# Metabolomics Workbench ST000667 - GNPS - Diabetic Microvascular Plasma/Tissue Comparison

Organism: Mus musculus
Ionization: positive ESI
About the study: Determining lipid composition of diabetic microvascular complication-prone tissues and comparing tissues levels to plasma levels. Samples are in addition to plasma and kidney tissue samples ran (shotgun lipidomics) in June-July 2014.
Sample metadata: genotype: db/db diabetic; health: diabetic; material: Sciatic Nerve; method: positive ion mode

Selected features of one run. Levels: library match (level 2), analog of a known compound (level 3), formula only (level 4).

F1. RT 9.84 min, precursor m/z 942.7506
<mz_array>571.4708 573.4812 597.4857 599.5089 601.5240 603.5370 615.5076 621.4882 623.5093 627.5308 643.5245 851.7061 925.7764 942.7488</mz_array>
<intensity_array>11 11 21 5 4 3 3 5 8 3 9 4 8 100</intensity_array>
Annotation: Composition C61H100NO6+; not identified further. Class: Glycerolipids. (p = 0.91).
Annotated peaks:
- m/z 571.4708 C37H63O4+
- m/z 597.4857 C39H65O4+
- m/z 603.5370 C39H71O4+
- m/z 621.4882 C41H65O4+
- m/z 851.7061 C54H93NO6+•
- m/z 942.7488 C61H100NO6+ (precursor)

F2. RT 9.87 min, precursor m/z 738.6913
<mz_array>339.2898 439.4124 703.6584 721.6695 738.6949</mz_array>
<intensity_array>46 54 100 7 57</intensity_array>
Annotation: [M+NH4]+ of DG 18:1_25:0, C46H88O5 (rule-based lipid annotation). Chain lengths come from the fragments; sn-positions and double-bond positions are open.
Annotated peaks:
- m/z 339.2898 C21H39O3+
- m/z 439.4124 C28H55O3+
- m/z 703.6584 C46H87O4+ (H2O + NH3 lost)
- m/z 721.6695 C46H89O5+ (NH3 lost)
- m/z 738.6949 C46H92NO5+ (precursor)

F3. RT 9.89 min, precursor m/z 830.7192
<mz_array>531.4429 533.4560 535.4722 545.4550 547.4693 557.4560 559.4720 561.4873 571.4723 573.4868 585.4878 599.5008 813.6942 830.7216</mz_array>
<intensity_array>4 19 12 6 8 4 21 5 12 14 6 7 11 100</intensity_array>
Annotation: Level 3: TG 49:4 | C52H92O6 | [M+NH4]+. Only the total of carbons and double bonds is known.
Annotated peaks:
- m/z 531.4429 C34H59O4+
- m/z 533.4560 C34H61O4+
- m/z 535.4722 C34H63O4+
- m/z 545.4550 C35H61O4+
- m/z 547.4693 C35H63O4+
- m/z 557.4560 C36H61O4+
- m/z 559.4720 C36H63O4+
- m/z 561.4873 C36H65O4+
- m/z 571.4723 C37H63O4+
- m/z 573.4868 C37H65O4+
- m/z 585.4878 C38H65O4+
- m/z 599.5008 C39H67O4+
- m/z 813.6942 C52H93O6+ (NH3 lost)
- m/z 830.7216 C52H96NO6+ (precursor)

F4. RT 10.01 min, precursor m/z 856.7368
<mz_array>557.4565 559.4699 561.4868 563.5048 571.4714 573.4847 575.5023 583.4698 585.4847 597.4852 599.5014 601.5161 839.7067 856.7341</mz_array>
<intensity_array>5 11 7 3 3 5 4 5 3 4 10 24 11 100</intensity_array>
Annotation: Composition C54H98NO6+; not identified further. Class: Glycerolipids. (p = 1.00).
Annotated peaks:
- m/z 557.4565 C36H61O4+
- m/z 559.4699 C36H63O4+
- m/z 561.4868 C36H65O4+
- m/z 563.5048 C36H67O4+
- m/z 571.4714 C37H63O4+
- m/z 573.4847 C37H65O4+
- m/z 575.5023 C37H67O4+
- m/z 583.4698 C38H63O4+
- m/z 585.4847 C38H65O4+
- m/z 597.4852 C39H65O4+
- m/z 599.5014 C39H67O4+
- m/z 601.5161 C39H69O4+
- m/z 856.7341 C54H98NO6+ (precursor)

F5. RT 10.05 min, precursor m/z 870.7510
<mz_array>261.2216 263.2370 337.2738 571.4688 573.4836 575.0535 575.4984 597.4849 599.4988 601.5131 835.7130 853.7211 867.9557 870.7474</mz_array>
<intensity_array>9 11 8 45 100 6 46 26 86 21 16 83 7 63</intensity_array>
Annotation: Precursor ion composition C55H100NO6+; no structure assigned.
Annotated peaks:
- m/z 261.2216 C18H29O+
- m/z 263.2370 C18H31O+
- m/z 337.2738 C21H37O3+
- m/z 597.4849 C39H65O4+
- m/z 835.7130 C55H95O5+ (H2O + NH3 lost)
- m/z 870.7474 C55H100NO6+ (precursor)

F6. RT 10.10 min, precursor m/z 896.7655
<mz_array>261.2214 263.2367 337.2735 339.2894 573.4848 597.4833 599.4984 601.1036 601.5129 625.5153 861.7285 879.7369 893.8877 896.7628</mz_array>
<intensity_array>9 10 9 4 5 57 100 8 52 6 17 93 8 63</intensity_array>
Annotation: The ion is best explained as C57H102NO6+.
Annotated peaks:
- m/z 261.2214 C18H29O+
- m/z 263.2367 C18H31O+
- m/z 337.2735 C21H37O3+
- m/z 339.2894 C21H39O3+
- m/z 573.4848 C37H65O4+
- m/z 861.7285 C57H97O5+ (H2O + NH3 lost)
- m/z 896.7628 C57H102NO6+ (precursor)

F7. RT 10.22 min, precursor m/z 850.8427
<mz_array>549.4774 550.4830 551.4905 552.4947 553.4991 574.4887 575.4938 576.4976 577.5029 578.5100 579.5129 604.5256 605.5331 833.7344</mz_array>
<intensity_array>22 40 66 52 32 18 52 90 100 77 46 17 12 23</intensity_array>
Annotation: No confident match or formula.

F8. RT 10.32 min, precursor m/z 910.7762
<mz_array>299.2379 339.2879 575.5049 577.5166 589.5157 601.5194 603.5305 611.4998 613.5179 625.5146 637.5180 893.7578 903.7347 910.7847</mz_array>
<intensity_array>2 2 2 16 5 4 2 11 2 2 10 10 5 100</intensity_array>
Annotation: Ion C58H104NO6+, likely [M+NH4]+ of C58H100O6; structure open. Class: Glycerolipids. (p = 0.92).
Annotated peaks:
- m/z 299.2379 C21H31O+
- m/z 339.2879 C21H39O3+
- m/z 575.5049 C37H67O4+
- m/z 577.5166 C37H69O4+
- m/z 589.5157 C38H69O4+
- m/z 601.5194 C39H69O4+
- m/z 613.5179 C40H69O4+
- m/z 637.5180 C42H69O4+
- m/z 893.7578 C58H101O6+ (NH3 lost)
- m/z 910.7847 C58H104NO6+ (precursor)

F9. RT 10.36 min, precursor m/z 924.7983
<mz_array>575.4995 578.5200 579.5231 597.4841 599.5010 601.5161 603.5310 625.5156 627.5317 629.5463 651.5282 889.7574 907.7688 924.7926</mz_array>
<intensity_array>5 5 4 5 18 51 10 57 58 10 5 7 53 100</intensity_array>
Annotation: Level 4: C59H106NO6+.
Annotated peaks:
- m/z 599.5010 C39H67O4+
- m/z 601.5161 C39H69O4+
- m/z 625.5156 C41H69O4+
- m/z 627.5317 C41H71O4+
- m/z 924.7926 C59H106NO6+ (precursor)

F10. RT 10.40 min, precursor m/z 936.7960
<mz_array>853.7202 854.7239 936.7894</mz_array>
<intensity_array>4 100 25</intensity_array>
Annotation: Composition C60H106NO6+; not identified further. Class: Glycerolipids. (p = 0.93).
Annotated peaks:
- m/z 854.7239 C54H96NO6+ (C6H10 lost)

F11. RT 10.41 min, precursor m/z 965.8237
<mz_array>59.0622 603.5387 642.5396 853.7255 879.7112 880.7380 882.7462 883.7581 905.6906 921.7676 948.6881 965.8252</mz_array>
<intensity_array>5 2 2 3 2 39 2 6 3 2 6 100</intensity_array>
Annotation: Composition C61H109N2O6+; not identified further. This ion alone may not settle the call. (p = 0.92).
Annotated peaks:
- m/z 853.7255 C55H97O6+ (C6H12N2 lost)
- m/z 880.7380 C56H98NO6+ (C5H11N lost)
- m/z 883.7581 C60H99O4+ (CH10N2O2 lost)
- m/z 921.7676 C58H101N2O6+ (C3H8 lost)
- m/z 965.8252 C61H109N2O6+ (precursor)

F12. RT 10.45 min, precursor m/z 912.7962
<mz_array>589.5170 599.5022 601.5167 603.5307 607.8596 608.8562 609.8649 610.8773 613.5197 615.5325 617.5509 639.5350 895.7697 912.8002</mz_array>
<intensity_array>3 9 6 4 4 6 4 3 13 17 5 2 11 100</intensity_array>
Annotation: Composition C58H106NO6+; not identified further. Class: Glycerolipids. (p = 0.99).
Annotated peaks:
- m/z 589.5170 C38H69O4+
- m/z 599.5022 C39H67O4+
- m/z 601.5167 C39H69O4+
- m/z 613.5197 C40H69O4+
- m/z 615.5325 C40H71O4+
- m/z 617.5509 C40H73O4+
- m/z 639.5350 C42H71O4+
- m/z 912.8002 C58H106NO6+ (precursor)

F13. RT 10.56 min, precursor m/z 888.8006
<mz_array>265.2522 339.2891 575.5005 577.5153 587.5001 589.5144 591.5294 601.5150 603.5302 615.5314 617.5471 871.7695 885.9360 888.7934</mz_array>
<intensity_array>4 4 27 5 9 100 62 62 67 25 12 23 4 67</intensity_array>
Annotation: Level 4: C56H106NO6+.
Annotated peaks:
- m/z 265.2522 C18H33O+
- m/z 339.2891 C21H39O3+
- m/z 575.5005 C37H67O4+
- m/z 615.5314 C40H71O4+
- m/z 617.5471 C40H73O4+
- m/z 888.7934 C56H106NO6+ (precursor)

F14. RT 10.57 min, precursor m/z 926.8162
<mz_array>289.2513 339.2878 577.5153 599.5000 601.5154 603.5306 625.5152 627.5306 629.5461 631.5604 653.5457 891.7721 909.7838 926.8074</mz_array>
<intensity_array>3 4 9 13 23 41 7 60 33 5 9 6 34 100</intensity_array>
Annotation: Precursor ion composition C59H108NO6+; no structure assigned.
Annotated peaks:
- m/z 289.2513 C20H33O+
- m/z 339.2878 C21H39O3+
- m/z 926.8074 C59H108NO6+ (precursor)

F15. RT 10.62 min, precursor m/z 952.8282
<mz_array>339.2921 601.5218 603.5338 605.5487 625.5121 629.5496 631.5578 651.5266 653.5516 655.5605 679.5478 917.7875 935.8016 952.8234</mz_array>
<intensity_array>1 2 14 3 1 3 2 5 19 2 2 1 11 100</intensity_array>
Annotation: Precursor ion composition C61H110NO6+; no structure assigned.
Annotated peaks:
- m/z 601.5218 C39H69O4+
- m/z 603.5338 C39H71O4+
- m/z 605.5487 C39H73O4+
- m/z 629.5496 C41H73O4+
- m/z 651.5266 C42H69NO4+•
- m/z 653.5516 C43H73O4+
- m/z 935.8016 C61H107O6+ (NH3 lost)
- m/z 952.8234 C61H110NO6+ (precursor)

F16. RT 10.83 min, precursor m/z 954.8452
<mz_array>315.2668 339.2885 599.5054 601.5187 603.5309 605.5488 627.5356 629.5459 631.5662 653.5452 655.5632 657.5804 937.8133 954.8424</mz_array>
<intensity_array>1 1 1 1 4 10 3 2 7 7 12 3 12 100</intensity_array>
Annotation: Composition C61H112NO6+; not identified further. Class: Glycerolipids. (p = 1.00).
Annotated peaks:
- m/z 315.2668 C22H35O+
- m/z 339.2885 C21H39O3+
- m/z 599.5054 C39H67O4+
- m/z 601.5187 C39H69O4+
- m/z 605.5488 C39H73O4+
- m/z 627.5356 C41H71O4+
- m/z 631.5662 C41H75O4+
- m/z 655.5632 C43H75O4+
- m/z 657.5804 C43H77O4+
- m/z 954.8424 C61H112NO6+ (precursor)

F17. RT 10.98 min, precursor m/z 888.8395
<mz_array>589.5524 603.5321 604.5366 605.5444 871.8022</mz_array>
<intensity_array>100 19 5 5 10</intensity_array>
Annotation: Ion C57H110NO5+, likely [M+NH4]+ of C57H106O5; structure open. Class: Glycerolipids. (p = 0.98).
Annotated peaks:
- m/z 589.5524 C39H73O3+
- m/z 603.5321 C39H71O4+

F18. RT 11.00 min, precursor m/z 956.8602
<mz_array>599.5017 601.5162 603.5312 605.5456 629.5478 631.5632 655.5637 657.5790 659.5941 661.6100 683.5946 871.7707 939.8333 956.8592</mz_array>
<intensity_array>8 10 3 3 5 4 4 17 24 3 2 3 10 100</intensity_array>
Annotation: Level 3: TG 58:4 | C61H110O6 | [M+NH4]+.
Annotated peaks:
- m/z 599.5017 C39H67O4+
- m/z 601.5162 C39H69O4+
- m/z 629.5478 C41H73O4+
- m/z 631.5632 C41H75O4+
- m/z 655.5637 C43H75O4+
- m/z 657.5790 C43H77O4+
- m/z 659.5941 C43H79O4+
- m/z 661.6100 C43H81O4+
- m/z 683.5946 C45H79O4+
- m/z 871.7707 C56H103O6+ (C5H11N lost)
- m/z 939.8333 C61H111O6+ (NH3 lost)
- m/z 956.8592 C61H114NO6+ (precursor)

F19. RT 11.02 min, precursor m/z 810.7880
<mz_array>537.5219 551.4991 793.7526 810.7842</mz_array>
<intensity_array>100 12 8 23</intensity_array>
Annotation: Tentative composition C51H104NO5+.
Annotated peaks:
- m/z 537.5219 C35H69O3+
- m/z 810.7842 C51H104NO5+ (precursor)

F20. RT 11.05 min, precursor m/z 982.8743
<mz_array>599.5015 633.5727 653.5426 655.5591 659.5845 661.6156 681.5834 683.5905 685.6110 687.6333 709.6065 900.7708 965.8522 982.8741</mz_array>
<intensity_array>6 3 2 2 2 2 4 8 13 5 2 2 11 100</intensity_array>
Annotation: Composition C63H116NO6+; not identified further. Class: Glycerolipids. (p = 0.99).
Annotated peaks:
- m/z 599.5015 C39H67O4+
- m/z 633.5727 C40H75NO4+•
- m/z 653.5426 C42H71NO4+•
- m/z 659.5845 C42H77NO4+•
- m/z 661.6156 C43H81O4+
- m/z 681.5834 C45H77O4+
- m/z 685.6110 C45H81O4+
- m/z 687.6333 C45H83O4+
- m/z 965.8522 C63H113O6+ (NH3 lost)
- m/z 982.8741 C63H116NO6+ (precursor)

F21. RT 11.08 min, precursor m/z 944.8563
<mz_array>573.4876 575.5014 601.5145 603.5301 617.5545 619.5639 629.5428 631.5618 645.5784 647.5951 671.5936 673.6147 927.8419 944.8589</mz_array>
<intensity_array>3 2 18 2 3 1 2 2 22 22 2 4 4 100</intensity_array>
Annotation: [M+NH4]+ of TG 57:3, C60H110O6 (rule-based lipid annotation).
Annotated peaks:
- m/z 573.4876 C37H65O4+
- m/z 575.5014 C37H67O4+
- m/z 617.5545 C40H73O4+
- m/z 619.5639 C40H75O4+
- m/z 645.5784 C42H77O4+
- m/z 647.5951 C42H79O4+
- m/z 671.5936 C44H79O4+
- m/z 673.6147 C44H81O4+
- m/z 927.8419 C60H111O6+ (NH3 lost)
- m/z 944.8589 C60H114NO6+ (precursor)

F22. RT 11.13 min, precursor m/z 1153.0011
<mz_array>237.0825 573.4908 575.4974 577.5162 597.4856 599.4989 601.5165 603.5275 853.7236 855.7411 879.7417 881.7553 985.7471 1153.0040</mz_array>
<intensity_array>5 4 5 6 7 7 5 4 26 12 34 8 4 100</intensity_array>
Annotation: Ion C73H134NO8+, likely [M+NH4]+ of C73H130O8; structure open. Class: Glycerolipids. (p = 0.95).
Annotated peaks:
- m/z 853.7236 C55H97O6+
- m/z 855.7411 C55H99O6+
- m/z 879.7417 C57H99O6+
- m/z 881.7553 C57H101O6+
- m/z 1153.0040 C73H134NO8+ (precursor)

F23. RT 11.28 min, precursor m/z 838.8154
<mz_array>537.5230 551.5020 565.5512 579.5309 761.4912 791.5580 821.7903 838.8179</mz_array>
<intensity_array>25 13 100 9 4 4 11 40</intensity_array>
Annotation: Lipid TG O-50:0 (C53H104O5, [M+NH4]+), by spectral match. Compound class: ether triacylglycerol.
Annotated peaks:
- m/z 537.5230 C35H69O3+
- m/z 838.8179 C53H108NO5+ (precursor)

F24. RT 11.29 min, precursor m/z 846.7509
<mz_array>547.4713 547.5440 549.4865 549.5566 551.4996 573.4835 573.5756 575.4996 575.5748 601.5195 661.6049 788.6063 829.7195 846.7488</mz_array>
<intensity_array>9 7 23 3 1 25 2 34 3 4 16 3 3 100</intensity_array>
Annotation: The ion is best explained as C53H100NO6+.
Annotated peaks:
- m/z 547.4713 C35H63O4+
- m/z 547.5440 C37H71O2+
- m/z 549.4865 C35H65O4+
- m/z 575.5748 C39H75O2+
- m/z 601.5195 C39H69O4+
- m/z 661.6049 C42H79NO4+•
- m/z 846.7488 C53H100NO6+ (precursor)

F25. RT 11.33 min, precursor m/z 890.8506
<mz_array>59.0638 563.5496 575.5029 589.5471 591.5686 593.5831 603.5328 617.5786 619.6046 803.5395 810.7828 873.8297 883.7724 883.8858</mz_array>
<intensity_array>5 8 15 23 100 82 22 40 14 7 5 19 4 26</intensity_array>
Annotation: Composition C57H112NO5+; not identified further. Class: Glycerolipids. (p = 0.99).
Annotated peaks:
- m/z 589.5471 C38H71NO3+•
- m/z 591.5686 C39H75O3+
- m/z 617.5786 C40H75NO3+•
- m/z 619.6046 C41H79O3+
- m/z 873.8297 C57H109O5+ (NH3 lost)

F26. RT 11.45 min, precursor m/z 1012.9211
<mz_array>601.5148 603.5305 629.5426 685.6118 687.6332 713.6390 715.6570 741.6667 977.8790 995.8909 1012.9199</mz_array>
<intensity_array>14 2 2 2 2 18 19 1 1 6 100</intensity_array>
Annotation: The ion is best explained as C65H122NO6+.
Annotated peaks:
- m/z 629.5426 C40H71NO4+•
- m/z 685.6118 C45H81O4+
- m/z 687.6332 C45H83O4+
- m/z 715.6570 C47H87O4+
- m/z 1012.9199 C65H122NO6+ (precursor)

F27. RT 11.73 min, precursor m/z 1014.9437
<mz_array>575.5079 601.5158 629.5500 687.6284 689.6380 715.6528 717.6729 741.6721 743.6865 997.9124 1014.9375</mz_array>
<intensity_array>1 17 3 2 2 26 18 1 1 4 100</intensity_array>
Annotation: Composition C65H124NO6+; not identified further. Class: Glycerolipids. (p = 0.99).
Annotated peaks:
- m/z 575.5079 C37H67O4+
- m/z 601.5158 C39H69O4+
- m/z 629.5500 C41H73O4+
- m/z 687.6284 C45H83O4+
- m/z 715.6528 C46H85NO4+•
- m/z 717.6729 C47H89O4+
- m/z 741.6721 C49H89O4+
- m/z 997.9124 C65H121O6+ (NH3 lost)
- m/z 1014.9375 C65H124NO6+ (precursor)

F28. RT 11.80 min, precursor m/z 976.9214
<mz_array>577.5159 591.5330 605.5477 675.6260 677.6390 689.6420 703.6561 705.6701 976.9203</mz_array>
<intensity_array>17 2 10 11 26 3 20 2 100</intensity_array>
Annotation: Level 3: TG 59:1 | C62H118O6 | [M+NH4]+.
Annotated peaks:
- m/z 577.5159 C37H69O4+
- m/z 591.5330 C38H71O4+
- m/z 605.5477 C39H73O4+
- m/z 675.6260 C44H83O4+
- m/z 689.6420 C45H85O4+
- m/z 703.6561 C46H87O4+
- m/z 976.9203 C62H122NO6+ (precursor)

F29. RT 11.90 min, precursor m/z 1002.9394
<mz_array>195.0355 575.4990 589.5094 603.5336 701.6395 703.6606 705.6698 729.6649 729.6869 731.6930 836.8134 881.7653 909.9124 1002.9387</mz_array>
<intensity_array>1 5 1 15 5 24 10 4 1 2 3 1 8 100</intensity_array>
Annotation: Composition C64H124NO6+; not identified further. Class: Glycerolipids. (p = 0.99).
Annotated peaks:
- m/z 603.5336 C39H71O4+
- m/z 703.6606 C46H87O4+
- m/z 729.6649 C47H87NO4+•
- m/z 731.6930 C48H91O4+
- m/z 836.8134 C53H106NO5+ (C11H18O lost)
- m/z 1002.9387 C64H124NO6+ (precursor)

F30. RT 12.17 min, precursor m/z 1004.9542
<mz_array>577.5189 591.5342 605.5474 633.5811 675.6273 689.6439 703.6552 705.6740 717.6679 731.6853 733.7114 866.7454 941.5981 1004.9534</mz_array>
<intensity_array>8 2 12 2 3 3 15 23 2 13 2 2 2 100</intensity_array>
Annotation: Level 3: TG 61:1 | C64H122O6 | [M+NH4]+.
Annotated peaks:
- m/z 577.5189 C37H69O4+
- m/z 591.5342 C38H71O4+
- m/z 605.5474 C39H73O4+
- m/z 633.5811 C41H77O4+
- m/z 675.6273 C44H83O4+
- m/z 689.6439 C45H85O4+
- m/z 705.6740 C46H89O4+
- m/z 733.7114 C48H93O4+
- m/z 1004.9534 C64H126NO6+ (precursor)

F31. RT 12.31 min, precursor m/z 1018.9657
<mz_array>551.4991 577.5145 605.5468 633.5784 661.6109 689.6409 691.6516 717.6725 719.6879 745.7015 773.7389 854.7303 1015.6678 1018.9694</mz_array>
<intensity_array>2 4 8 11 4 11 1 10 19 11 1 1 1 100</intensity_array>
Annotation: triacylglycerol; TG 62:1; C65H124O6; [M+NH4]+. Sum composition; the individual chains are not resolved.
Annotated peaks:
- m/z 633.5784 C41H77O4+
- m/z 661.6109 C43H81O4+
- m/z 689.6409 C45H85O4+
- m/z 717.6725 C47H89O4+
- m/z 719.6879 C47H91O4+
- m/z 773.7389 C51H97O4+
- m/z 1018.9694 C65H128NO6+ (precursor)

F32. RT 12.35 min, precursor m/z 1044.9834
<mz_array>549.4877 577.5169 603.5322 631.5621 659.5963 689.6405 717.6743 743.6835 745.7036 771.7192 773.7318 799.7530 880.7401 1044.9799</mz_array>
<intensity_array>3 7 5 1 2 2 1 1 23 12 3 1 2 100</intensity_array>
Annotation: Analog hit: TG 60:2 | [M+NH4]+ | delta +56.0626 | +C4H8. Likely C67H126O6, observed as [M+NH4]+. Treat the relationship as a lead only.
Annotated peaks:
- m/z 659.5963 C43H79O4+
- m/z 689.6405 C45H85O4+
- m/z 717.6743 C47H89O4+
- m/z 745.7036 C49H93O4+
- m/z 773.7318 C50H95NO4+•
- m/z 1044.9799 C67H130NO6+ (precursor)

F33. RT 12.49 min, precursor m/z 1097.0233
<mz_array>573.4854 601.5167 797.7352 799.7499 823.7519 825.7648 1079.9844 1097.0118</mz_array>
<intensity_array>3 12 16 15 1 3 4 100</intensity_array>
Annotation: Ion C71H134NO6+, likely [M+NH4]+ of C71H130O6; structure open. Class: Glycerolipids. (p = 0.98).
Annotated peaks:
- m/z 797.7352 C53H97O4+
- m/z 799.7499 C53H99O4+
- m/z 823.7519 C55H99O4+
- m/z 825.7648 C55H101O4+
- m/z 1097.0118 C71H134NO6+ (precursor)

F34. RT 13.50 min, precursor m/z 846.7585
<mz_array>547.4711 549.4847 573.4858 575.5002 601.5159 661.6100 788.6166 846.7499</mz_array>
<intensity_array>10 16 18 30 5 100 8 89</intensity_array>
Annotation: Ion C53H100NO6+, likely [M+NH4]+ of C53H96O6; structure open. Class: Glycerolipids. (p = 0.99).
Annotated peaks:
- m/z 547.4711 C35H63O4+
- m/z 549.4847 C35H65O4+
- m/z 573.4858 C37H65O4+
- m/z 575.5002 C37H67O4+
- m/z 601.5159 C39H69O4+
- m/z 661.6100 C43H81O4+ (C10H19NO2 lost)
- m/z 846.7499 C53H100NO6+ (precursor)

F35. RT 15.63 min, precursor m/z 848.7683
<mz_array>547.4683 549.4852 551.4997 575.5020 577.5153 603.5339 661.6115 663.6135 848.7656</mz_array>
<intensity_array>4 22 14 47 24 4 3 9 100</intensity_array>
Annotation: Composition C53H102NO6+; not identified further. Class: Glycerolipids. (p = 1.00).
Annotated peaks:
- m/z 549.4852 C35H65O4+
- m/z 575.5020 C37H67O4+
- m/z 603.5339 C39H71O4+
- m/z 661.6115 C43H81O4+ (C10H21NO2 lost)
- m/z 848.7656 C53H102NO6+ (precursor)
